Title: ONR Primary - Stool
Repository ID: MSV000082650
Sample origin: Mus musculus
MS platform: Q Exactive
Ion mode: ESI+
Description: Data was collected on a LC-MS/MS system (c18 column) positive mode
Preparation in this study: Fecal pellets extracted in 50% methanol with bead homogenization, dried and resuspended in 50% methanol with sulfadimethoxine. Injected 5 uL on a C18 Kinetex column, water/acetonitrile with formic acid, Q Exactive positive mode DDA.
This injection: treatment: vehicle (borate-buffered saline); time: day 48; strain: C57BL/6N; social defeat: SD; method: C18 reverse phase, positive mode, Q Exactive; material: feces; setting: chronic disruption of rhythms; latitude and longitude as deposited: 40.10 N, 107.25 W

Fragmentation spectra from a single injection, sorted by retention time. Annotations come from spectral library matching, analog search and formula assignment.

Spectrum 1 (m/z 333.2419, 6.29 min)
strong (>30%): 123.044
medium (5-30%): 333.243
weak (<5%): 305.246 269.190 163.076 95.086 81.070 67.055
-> Ion formula C21H33O3+; adduct and structure open.

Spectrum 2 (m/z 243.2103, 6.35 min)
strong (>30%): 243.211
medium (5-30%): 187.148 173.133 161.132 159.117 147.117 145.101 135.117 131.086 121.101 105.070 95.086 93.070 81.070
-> Fragments: 173.133 C13H17+, 159.117 C12H15+, 147.117 C11H15+, 145.101 C11H13+, 131.086 C10H11+, 121.101 C9H13+. Ion formula C18H27+; adduct and structure open.
Chance of each structure for C18H28O [M+H-H2O]+: CCC=CCC=CCC=CC=CC(O)CC=CCC (in silico) 0.04; CCC=CCC=CC=CC(O)CC=CCC=CCC (in silico) 0.03; CCC=CCC=CCC=CCC=CC=CC(O)CC (in silico) 0.03; none of these 0.90

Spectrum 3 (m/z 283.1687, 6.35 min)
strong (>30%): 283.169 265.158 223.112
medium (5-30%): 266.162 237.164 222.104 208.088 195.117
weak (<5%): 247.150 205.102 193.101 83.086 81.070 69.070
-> Main product ions: 265.158 C19H21O+, 223.112 C16H15O+. Ion formula C19H23O2+; adduct and structure open.

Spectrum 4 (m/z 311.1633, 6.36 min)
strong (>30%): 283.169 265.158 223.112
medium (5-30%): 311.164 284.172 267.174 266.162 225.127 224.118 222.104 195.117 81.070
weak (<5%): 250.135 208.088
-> Main product ions: 283.169 C19H23O2+, 267.174 C19H23O+, 265.158 C19H21O+, 223.112 C16H15O+. Ion formula C20H23O3+; adduct and structure open.

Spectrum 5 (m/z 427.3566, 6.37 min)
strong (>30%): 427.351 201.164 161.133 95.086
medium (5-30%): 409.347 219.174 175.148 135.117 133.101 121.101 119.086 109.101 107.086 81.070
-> Fragments: 201.164 C15H21+, 161.133 C12H17+, 135.117 C10H15+, 119.086 C9H11+, 107.086 C8H11+, 95.086 C7H11+. Ion formula C29H47O2+; adduct and structure open.

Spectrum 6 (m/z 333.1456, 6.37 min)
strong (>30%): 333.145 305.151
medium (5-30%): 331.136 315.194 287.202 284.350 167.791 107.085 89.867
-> Ion formula C20H22NaO3+; adduct and structure open. Another ion of the same compound would help confirm this.

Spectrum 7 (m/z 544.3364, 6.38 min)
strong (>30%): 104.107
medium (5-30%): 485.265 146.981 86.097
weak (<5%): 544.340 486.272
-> Fragments: 485.265 C23H43NaO7P+, 146.981 C2H5NaO4P+, 104.107 C5H14NO+, 86.097 C5H12N+. Likely formula C26H52NO7P ([M+Na]+, ion C26H52NNaO7P+).

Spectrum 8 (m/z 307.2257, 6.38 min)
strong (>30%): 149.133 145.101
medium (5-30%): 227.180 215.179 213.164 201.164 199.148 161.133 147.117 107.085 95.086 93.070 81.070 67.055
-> Assigned ions: 215.179 C16H23+, 201.164 C15H21+, 161.133 C12H17+, 149.133 C11H17+, 145.101 C11H13+, 81.070 C6H9+. Likely formula C19H30O3 ([M+H]+, ion C19H31O3+).
Chance of each structure for C19H30O3 [M+H]+: Oxandrolone, CC12COC(=O)CC1CCC1C2CCC2(C)C1CCC2(C)O 0.11; CC12CCC(O)CC1CCC1C2CCC2(C)C(O)C(=O)CC12 0.11; CC(=O)OC1CCC2(C)C(CCC3C(C=O)C(C)CCC32)C1 0.07; CC12CCC(=O)OC1CCC1C2CCC2(C)C1CCC2(C)O 0.05; 3beta-Hydroxy-homo-17a-oxa-5alpha-androstan-17-one, CC12CCC3C(CCC4CC(O)CCC43C)C1CCC(=O)O2 0.04; none of these 0.62

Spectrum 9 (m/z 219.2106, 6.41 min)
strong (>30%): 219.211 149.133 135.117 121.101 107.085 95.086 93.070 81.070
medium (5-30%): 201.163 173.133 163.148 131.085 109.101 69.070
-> Peaks explained: 135.117 C10H15+, 121.101 C9H13+, 93.070 C7H9+. Ion formula C16H27+; adduct and structure open.

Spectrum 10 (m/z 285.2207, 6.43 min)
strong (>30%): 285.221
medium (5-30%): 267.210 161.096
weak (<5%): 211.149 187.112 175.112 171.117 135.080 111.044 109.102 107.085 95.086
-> Fragment formulas: 267.210 C20H27+, 161.096 C11H13O+. Ion formula C20H29O+; adduct and structure open.

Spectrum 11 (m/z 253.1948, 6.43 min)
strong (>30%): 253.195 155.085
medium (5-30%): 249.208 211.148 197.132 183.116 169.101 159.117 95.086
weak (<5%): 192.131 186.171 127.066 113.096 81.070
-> Assigned ions: 211.148 C16H19+, 197.132 C15H17+, 183.116 C14H15+, 169.101 C13H13+, 159.117 C12H15+, 155.085 C12H11+. Ion formula C19H25+; adduct and structure open.

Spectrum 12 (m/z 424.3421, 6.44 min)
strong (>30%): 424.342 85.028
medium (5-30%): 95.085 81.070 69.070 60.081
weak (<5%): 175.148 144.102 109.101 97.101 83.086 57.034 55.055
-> Fragments: 85.028 C4H5O2+, 69.070 C5H9+, 60.081 C3H10N+. Ion formula C25H46NO4+; adduct and structure open. Likely class: Fatty Acyls.

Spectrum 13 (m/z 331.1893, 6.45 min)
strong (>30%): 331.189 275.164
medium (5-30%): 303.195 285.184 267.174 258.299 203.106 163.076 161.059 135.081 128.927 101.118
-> Assigned ions: 285.184 C19H25O2+, 275.164 C17H23O3+. Ion formula C20H27O4+; adduct and structure open.
Chance of each structure for C20H26O4 [M+H]+: 15-Hydroxy-7-oxodehydroabietic acid, CC(C)(O)c1ccc2c(c1)C(=O)CC1C(C)(C(=O)O)CCCC21C 0.27; none of these 0.73

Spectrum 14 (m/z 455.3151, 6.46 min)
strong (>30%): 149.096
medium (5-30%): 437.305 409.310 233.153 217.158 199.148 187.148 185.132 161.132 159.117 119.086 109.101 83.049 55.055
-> Peaks explained: 409.310 C28H41O2+, 185.132 C14H17+, 149.096 C10H13O+, 83.049 C5H7O+. Ion formula C29H43O4+; adduct and structure open.

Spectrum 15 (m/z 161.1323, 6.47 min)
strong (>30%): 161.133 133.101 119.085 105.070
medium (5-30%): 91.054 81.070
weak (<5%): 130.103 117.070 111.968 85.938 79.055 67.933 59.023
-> Peaks explained: 133.101 C10H13+, 119.085 C9H11+, 117.070 C9H9+, 105.070 C8H9+, 91.054 C7H7+, 81.070 C6H9+. Ion formula C12H17+; adduct and structure open.

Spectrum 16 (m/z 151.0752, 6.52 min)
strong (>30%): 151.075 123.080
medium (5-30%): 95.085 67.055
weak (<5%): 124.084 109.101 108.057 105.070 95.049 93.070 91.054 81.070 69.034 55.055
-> Fragment formulas: 123.080 C8H11O+, 105.070 C8H9+, 95.085 C7H11+, 67.055 C5H7+. Ion formula C9H11O2+; adduct and structure open.

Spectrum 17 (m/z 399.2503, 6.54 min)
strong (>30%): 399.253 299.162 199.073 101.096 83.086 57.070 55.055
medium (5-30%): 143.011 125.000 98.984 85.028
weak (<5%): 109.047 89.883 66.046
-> Assigned ions: 199.073 C6H16O5P+, 57.070 C4H9+. C18H39O7P, seen as [M+H]+; assigned to Tri(butoxyethyl)phosphate, CCCCOCCOP(=O)(OCCOCCCC)OCCOCCCC.
Chance of each structure for C18H39O7P [M+H]+: Tri(butoxyethyl)phosphate, CCCCOCCOP(=O)(OCCOCCCC)OCCOCCCC 0.97; none of these 0.03

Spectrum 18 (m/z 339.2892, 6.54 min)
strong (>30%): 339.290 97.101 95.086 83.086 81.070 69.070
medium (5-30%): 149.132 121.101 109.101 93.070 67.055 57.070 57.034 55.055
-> Main product ions: 109.101 C8H13+, 97.101 C7H13+, 95.086 C7H11+, 83.086 C6H11+, 81.070 C6H9+, 69.070 C5H9+. Ion formula C21H39O3+; adduct and structure open.

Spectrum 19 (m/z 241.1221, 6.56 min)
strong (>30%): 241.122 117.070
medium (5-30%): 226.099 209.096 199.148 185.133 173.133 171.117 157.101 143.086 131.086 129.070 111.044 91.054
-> Peaks explained: 117.070 C9H9+, 91.054 C7H7+. Ion formula C16H17O2+; adduct and structure open.

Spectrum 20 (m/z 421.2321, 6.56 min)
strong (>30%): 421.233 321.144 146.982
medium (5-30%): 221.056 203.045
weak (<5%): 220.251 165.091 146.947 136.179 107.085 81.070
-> Likely formula C18H39O7P ([M+Na]+, ion C18H39NaO7P+). Likely class: Organic phosphoric acids and derivatives.
Chance of each structure for C18H39O7P [M+Na]+: Tri(butoxyethyl)phosphate, CCCCOCCOP(=O)(OCCOCCCC)OCCOCCCC 0.17; none of these 0.83

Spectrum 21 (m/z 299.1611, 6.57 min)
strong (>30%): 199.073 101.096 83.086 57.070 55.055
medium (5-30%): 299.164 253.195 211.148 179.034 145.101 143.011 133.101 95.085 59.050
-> Assigned ions: 199.073 C6H16O5P+, 57.070 C4H9+. [M+H]+, C12H27O6P, CCCCOCCOP(=O)(O)OCCOCCCC, Bis(2-butoxyethyl) hydrogen phosphate [level 2] May be an in-source fragment of 17.

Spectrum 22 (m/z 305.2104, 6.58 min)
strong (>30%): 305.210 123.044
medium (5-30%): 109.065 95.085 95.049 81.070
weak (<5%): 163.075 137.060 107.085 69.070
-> Fragment formulas: 123.044 C7H7O2+, 109.065 C7H9O+, 95.049 C6H7O+. Best ion formula, uncertain: C19H29O3+.

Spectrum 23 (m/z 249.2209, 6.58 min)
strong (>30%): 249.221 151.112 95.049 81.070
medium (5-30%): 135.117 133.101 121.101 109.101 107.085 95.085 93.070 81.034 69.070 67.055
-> Peaks explained: 151.112 C10H15O+, 95.049 C6H7O+, 81.070 C6H9+, 81.034 C5H5O+. Ion formula C17H29O+; adduct and structure open.

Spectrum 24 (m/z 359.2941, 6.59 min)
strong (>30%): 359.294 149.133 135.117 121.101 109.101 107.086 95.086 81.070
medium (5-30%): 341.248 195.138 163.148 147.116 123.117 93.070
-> Fragment formulas: 135.117 C10H15+, 121.101 C9H13+. Ion formula C24H39O2+; adduct and structure open.

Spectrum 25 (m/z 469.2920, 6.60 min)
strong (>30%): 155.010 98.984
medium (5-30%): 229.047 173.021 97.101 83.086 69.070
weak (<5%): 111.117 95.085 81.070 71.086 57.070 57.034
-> Peaks explained: 229.047 C6H14O7P+, 155.010 C3H8O5P+, 98.984 H4O4P+. [M+H]+ of LPG O-16:1, C22H45O8P.

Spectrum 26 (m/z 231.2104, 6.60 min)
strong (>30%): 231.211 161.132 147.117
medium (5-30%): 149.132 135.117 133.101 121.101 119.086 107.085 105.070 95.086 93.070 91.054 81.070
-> Fragment formulas: 161.132 C12H17+, 147.117 C11H15+, 119.086 C9H11+. Ion formula C17H27+; adduct and structure open.

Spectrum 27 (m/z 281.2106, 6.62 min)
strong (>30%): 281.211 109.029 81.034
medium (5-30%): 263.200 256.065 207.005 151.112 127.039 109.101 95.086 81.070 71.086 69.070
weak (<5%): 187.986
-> Assigned ions: 263.200 C17H27O2+, 109.029 C6H5O2+, 81.034 C5H5O+, 71.086 C5H11+. Ion formula C17H29O3+; adduct and structure open.

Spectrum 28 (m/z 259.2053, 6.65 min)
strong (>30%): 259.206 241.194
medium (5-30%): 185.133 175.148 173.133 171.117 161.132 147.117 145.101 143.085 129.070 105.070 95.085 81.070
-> Peaks explained: 241.194 C18H25+, 173.133 C13H17+, 171.117 C13H15+, 161.132 C12H17+, 143.085 C11H11+, 105.070 C8H9+. Ion formula C18H27O+; adduct and structure open.

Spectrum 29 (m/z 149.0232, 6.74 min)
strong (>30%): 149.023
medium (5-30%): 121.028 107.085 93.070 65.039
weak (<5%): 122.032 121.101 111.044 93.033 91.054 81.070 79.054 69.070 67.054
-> Main product ions: 121.028 C7H5O2+, 65.039 C5H5+. Ion formula C8H5O3+; adduct and structure open.

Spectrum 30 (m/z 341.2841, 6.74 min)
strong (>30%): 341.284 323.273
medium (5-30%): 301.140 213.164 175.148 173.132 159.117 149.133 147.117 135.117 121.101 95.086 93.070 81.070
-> Peaks explained: 323.273 C24H35+, 213.164 C16H21+, 135.117 C10H15+, 81.070 C6H9+. Ion formula C24H37O+; adduct and structure open.
